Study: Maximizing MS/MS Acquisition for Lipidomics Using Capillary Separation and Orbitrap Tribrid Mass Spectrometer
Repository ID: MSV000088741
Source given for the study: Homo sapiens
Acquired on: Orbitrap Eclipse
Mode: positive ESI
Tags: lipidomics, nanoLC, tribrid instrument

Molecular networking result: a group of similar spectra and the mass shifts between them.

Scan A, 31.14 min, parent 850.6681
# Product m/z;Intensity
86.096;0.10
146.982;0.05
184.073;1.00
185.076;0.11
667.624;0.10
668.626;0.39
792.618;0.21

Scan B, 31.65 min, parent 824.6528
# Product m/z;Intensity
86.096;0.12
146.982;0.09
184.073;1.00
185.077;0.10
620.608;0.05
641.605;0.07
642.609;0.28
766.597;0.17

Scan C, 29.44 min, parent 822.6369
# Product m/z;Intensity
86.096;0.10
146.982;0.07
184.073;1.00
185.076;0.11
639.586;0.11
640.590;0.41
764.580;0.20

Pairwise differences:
A vs B: delta m/z 26.015, +C2H2
B vs C: delta m/z 2.016, +H2

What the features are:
B: Assigned ions: 184.073 C5H15NO4P+, 86.096 C5H12N+. C48H91NO7P+; most likely C48H90NO7P as [M+H]+. No structure assigned. Likely class: Glycerophospholipids. (p = 1.00)
A: Fragments: 184.073 C5H15NO4P+, 86.096 C5H12N+. C50H93NO7P+; most likely C50H92NO7P as [M+H]+. No structure assigned. Likely class: Glycerophospholipids. (p = 1.00)
C: C48H89NO7P+; most likely C48H88NO7P as [M+H]+. No structure assigned. Likely class: Glycerophospholipids.
